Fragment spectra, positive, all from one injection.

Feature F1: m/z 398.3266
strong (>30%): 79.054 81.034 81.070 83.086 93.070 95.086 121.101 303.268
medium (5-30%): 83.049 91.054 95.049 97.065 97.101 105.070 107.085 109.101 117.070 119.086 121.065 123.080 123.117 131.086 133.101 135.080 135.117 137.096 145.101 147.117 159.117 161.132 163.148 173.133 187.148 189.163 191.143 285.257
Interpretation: Composition C23H44NO4+; not identified further. Estimated probability 1.00. RT 637 s.
Peak formulas, by exact mass: 303.268: C21H35O+ loss of C2H9NO3 | 285.257: C21H33+ loss of C2H11NO4 | 191.143: C13H19O+ | 189.163: C14H21+ | 187.148: C14H19+ | 173.133: C13H17+ | 163.148: C12H19+ | 161.132: C12H17+ | 159.117: C12H15+ | 147.117: C11H15+ | 145.101: C11H13+ | 137.096: C9H13O+ | 135.080: C9H11O+ | 131.086: C10H11+ | 123.080: C8H11O+ | 121.065: C8H9O+ | 119.086: C9H11+ | 117.070: C9H9+ | 109.101: C8H13+ | 107.085: C8H11+ | 105.070: C8H9+ | 97.101: C7H13+ | 97.065: C6H9O+ | 95.086: C7H11+ | 95.049: C6H7O+ | 93.070: C7H9+ | 91.054: C7H7+ | 83.086: C6H11+ | 83.049: C5H7O+ | 81.070: C6H9+ | 81.034: C5H5O+ | 79.054: C6H7+

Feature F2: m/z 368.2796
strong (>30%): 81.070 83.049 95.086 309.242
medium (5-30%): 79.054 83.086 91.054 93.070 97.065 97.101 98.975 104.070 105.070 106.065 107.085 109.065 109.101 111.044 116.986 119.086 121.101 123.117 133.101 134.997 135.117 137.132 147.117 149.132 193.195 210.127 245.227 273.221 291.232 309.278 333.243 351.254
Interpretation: Composition C21H38NO4+; not identified further. Estimated probability 1.00. RT 640 s.
Peak formulas, by exact mass: 351.254: C21H35O4+ loss of NH3 | 333.243: C21H33O3+ loss of H2O + NH3 | 309.278: C20H37O2+ loss of CHNO2 | 309.242: C19H33O3+ loss of C2H5NO | 291.232: C19H31O2+ loss of C2H7NO2 | 273.221: C19H29O+ loss of C2H9NO3 | 245.227: C18H29+ loss of C3H9NO4 | 193.195: C14H25+ loss of C7H13NO4 | 149.132: C11H17+ | 147.117: C11H15+ | 137.132: C10H17+ | 119.086: C9H11+ | 111.044: C6H7O2+ | 109.101: C8H13+ | 109.065: C7H9O+ | 107.085: C8H11+ | 105.070: C8H9+ | 97.101: C7H13+ | 97.065: C6H9O+ | 95.086: C7H11+ | 93.070: C7H9+ | 91.054: C7H7+ | 83.086: C6H11+ | 83.049: C5H7O+ | 81.070: C6H9+ | 79.054: C6H7+

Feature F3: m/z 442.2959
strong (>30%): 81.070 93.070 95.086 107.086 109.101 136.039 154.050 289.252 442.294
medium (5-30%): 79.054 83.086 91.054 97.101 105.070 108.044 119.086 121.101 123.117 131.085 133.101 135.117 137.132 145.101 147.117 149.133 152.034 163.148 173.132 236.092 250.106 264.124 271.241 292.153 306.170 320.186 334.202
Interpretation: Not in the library, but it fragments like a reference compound (CC(Nc1cc(C(=O)O)ccc1O)C1CCC2C3CCC4CC(O)CCC4(C)C3CCC12C) offset by -14.0157 = -CH2. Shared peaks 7, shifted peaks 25. Formula C27H39NO4, [M+H]+. The scaffold is a hypothesis. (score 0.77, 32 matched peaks). RT 642 s.
Peak formulas, by exact mass: 442.294: precursor | 289.252: C20H33O+ loss of C7H7NO3 | 271.241: C20H31+ loss of C7H9NO4 | 173.132: C13H17+ | 163.148: C12H19+ | 154.050: C7H8NO3+ | 149.133: C11H17+ | 147.117: C11H15+ | 145.101: C11H13+ | 137.132: C10H17+ | 136.039: C7H6NO2+ | 131.085: C10H11+ | 119.086: C9H11+ | 109.101: C8H13+ | 108.044: C6H6NO+ | 107.086: C8H11+ | 105.070: C8H9+ | 97.101: C7H13+ | 95.086: C7H11+ | 93.070: C7H9+ | 91.054: C7H7+ | 83.086: C6H11+ | 81.070: C6H9+ | 79.054: C6H7+

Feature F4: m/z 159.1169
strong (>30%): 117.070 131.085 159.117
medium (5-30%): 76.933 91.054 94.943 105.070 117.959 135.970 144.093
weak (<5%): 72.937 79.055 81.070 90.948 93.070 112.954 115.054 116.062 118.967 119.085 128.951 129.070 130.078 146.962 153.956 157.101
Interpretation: Composition C12H15+; not identified further. Estimated probability 0.96. RT 638 s.
Peak formulas, by exact mass: 159.117: precursor | 144.093: C11H12+• | 131.085: C10H11+ loss of C2H4 | 129.070: C10H9+ loss of C2H6 | 119.085: C9H11+ loss of C3H4 | 117.070: C9H9+ loss of C3H6 | 105.070: C8H9+ loss of C4H6 | 93.070: C7H9+ loss of C5H6 | 91.054: C7H7+ loss of C5H8 | 81.070: C6H9+ loss of C6H6 | 79.055: C6H7+ loss of C6H8

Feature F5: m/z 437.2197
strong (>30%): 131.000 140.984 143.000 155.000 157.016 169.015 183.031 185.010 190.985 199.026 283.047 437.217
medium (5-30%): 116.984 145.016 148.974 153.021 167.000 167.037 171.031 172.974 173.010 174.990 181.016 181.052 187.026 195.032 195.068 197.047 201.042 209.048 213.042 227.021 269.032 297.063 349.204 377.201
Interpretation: Unknown. RT 642 s.

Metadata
The study covers: Homo sapiens, Solanum lycopersicum
Mass spectrometer: Q Exactive
Study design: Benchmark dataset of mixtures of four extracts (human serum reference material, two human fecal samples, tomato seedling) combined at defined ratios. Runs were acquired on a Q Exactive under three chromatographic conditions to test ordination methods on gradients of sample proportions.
Preparation in this study: Extraction in 70/30 MeOH/water, Oasis HLB SPE, resuspended with amitriptyline internal standard. UHPLC Kinetex C18 or C18 polar column, water/acetonitrile with formic acid, Q Exactive positive mode, data-dependent MS2.
Material: human fecal extract
Method: C18 chromatography, positive mode, Q Exactive
Group: mixture percent fecal 1_fecal 2_tomato_serum: 100_0_0_0
Extract: 70/30 methanol/water, SPE
Dataset: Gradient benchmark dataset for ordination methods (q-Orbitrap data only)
